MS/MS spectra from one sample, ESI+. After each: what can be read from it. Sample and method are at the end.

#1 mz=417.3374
107.082 57
117.065 41
119.084 41
135.121 41
145.094 51
147.118 77 C11H15+
148.121 45
159.116 136 C12H15+
161.132 157 C12H17+
173.131 135 C13H17+
175.145 44
187.155 52
255.209 999 C19H27+
256.182 41
256.213 109
273.219 601 C19H29O+
274.212 113
417.333 81 C27H45O3+ precursor
Result: Formula C27H44O3, ion [M+H]+. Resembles Tigogenin (CC1CCC2(OC1)OC1CC3C4CCC5CC(O)CCC5(C)C4CCC3(C)C1C2C) but not peak for peak; possibly an isomer. (Lipids and lipid-like molecules > Prenol lipids). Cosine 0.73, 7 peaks. Observed at 7.8 min.

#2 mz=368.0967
108.988 26
121.069 22
159.017 22
160.038 26
177.998 28
178.049 571 C9H8NO3+
179.051 71
188.043 25
203.013 21
206.044 999 C10H8NO4+
207.007 31
207.050 126
247.985 27
356.223 20
Result: Likely formula C16H17NO9 ([M+H]+, ion C16H18NO9+). Observed at 0.8 min.
Possible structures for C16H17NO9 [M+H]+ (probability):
- Xanthurenate-8-O-glucoside, O=C(O)c1cc(O)c2cccc(OC3OC(CO)C(O)C(O)C3O)c2n1 0.19
- O=C(O)c1cc(OC2OC(CO)C(O)C(O)C2O)c2cccc(O)c2n1 0.03
- not listed 0.78

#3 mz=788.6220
146.984 47 C4H4O4P+
158.965 140
184.073 999 C5H15NO4P+
185.073 67
226.954 403
243.943 47
268.962 39
270.950 37
270.975 53
294.933 30
311.004 34
312.042 59
312.968 33
315.015 31
362.919 31
379.910 36
430.910 36
524.371 40 C26H55NO7P+
Result: Likely formula C44H86NO8P ([M+H]+, ion C44H87NO8P+). Likely class: Glycerophospholipids. Observed at 11.8 min.

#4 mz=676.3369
126.023 80
149.128 35
161.134 46 C12H17+
175.149 72 C13H19+
189.162 46 C14H21+
201.163 174 C15H21+
208.064 87
215.179 84 C16H23+
288.122 43 C16H18NO4+
302.139 69
314.148 72
321.254 62
339.266 206 C24H35O+
340.264 53
382.200 36
464.281 999
465.286 321
466.280 107
Result: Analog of 23-carboxy-7-hydroxy-24-norcholan-3-yl b-D-glucopyranosiduronic acid (CC(CCC(=O)O)C1CCC2C3C(O)CC4CC(OC5OC(C(=O)O)C(O)C(O)C5O)CCC4(C)C3CCC12C); mass difference +107.0041, +C2H5NO2S. That gives C32H53NO12S ([M+H]+). Likely change: taurine added as an amide. The formula is firmer than the structure. Observed at 4.3 min.

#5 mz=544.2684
121.095 15
123.043 14
152.072 13 C8H10NO2+
201.164 13
313.146 30
338.127 14
365.217 13
367.195 14
506.239 15
508.215 16
523.254 15
526.256 53 C27H31F3N7O+
527.260 16
528.230 24 C26H29F3N7O2+
538.255 19
539.234 14
542.243 38
544.267 999 C27H33F3N7O2+ precursor
Result: Precursor ion composition C27H33F3N7O2+; no structure assigned. Observed at 4.8 min.

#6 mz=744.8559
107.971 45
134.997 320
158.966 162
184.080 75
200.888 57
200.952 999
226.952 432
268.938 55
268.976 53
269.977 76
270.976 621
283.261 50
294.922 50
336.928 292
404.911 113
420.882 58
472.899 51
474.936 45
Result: Not annotated. Observed at 11.2 min.

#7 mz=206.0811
103.055 999 C8H7+
104.057 105
131.049 720 C9H7O+
132.053 129
Result: Composition C11H12NO3+; not identified further. Likely class: Cinnamic acids and derivatives. Observed at 3.2 min.

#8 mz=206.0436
118.070 22
132.014 53
132.044 717 C8H6NO+
133.046 40
160.041 70 C9H6NO2+
178.050 999 C9H8NO3+
179.053 119
188.026 20
Result: [M+H]+, C10H7NO4, O=C(O)c1cc(=O)c2cccc(O)c2[nH]1, xanthurenic acid [level 2]. Class: Organoheterocyclic compounds > Quinolines and derivatives. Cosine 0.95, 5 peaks. Observed at 1.1 min.

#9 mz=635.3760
138.054 41
168.064 32
204.085 29
457.336 22
459.342 999 C27H48NaO4+
460.345 254
461.344 65
477.352 41
478.352 24
635.373 293 C33H56NaO10+ precursor
Result: Likely formula C33H56O10 ([M+Na]+, ion C33H56NaO10+). Likely class: Steroids and steroid derivatives. Observed at 5.2 min.
Possible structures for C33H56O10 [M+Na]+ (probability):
- cholestane-3,7,12,25-tetrol-3-glucuronide, CC(CCCC(C)(C)O)C1CCC2C3C(O)CC4CC(OC5OC(C(=O)O)C(O)C(O)C5O)CCC4(C)C3CC(O)C12C 0.17
- CC(C)CC(CC(C)C1CCC2C3C(O)CC4CC(O)CCC4(C)C3CC(O)C12C)OC1OC(C(=O)O)C(O)C(O)C1O 0.03
- not listed 0.80

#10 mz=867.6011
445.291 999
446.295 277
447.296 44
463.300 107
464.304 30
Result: Composition C50H84NaO10+; not identified further. Likely class: Steroids and steroid derivatives. Observed at 5.3 min.

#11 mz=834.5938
124.998 32
146.983 120 C4H4O4P+
184.021 34
184.072 999 C5H15NO4P+
185.073 50
341.295 25
627.556 27
649.405 26
649.521 127
650.537 23
651.463 42
652.548 31
773.516 39
774.516 37
775.516 23
832.527 32
832.587 57
834.599 40 C48H85NO8P+ precursor
Result: [M+H]+ of PC 40:6, C48H84NO8P. Observed at 7.5 min.

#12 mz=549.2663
126.019 44
133.102 29
199.022 231
298.221 33
335.225 30
355.225 40
356.222 34
373.232 999 C21H34NaO4+
374.236 220
375.241 45
391.192 39
391.241 208
392.242 41
414.230 39
460.254 39
478.259 32
531.250 29
549.265 535 C27H42NaO10+ precursor
Result: Likely formula C27H42O10 ([M+Na]+, ion C27H42NaO10+). Likely class: Steroids and steroid derivatives. Observed at 3.9 min.

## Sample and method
Source given for the study: animalia
Acquired on: maXis
Preparation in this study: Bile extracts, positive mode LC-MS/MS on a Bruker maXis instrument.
Method: positive mode LC-MS/MS, maXis
Material: bile
Study: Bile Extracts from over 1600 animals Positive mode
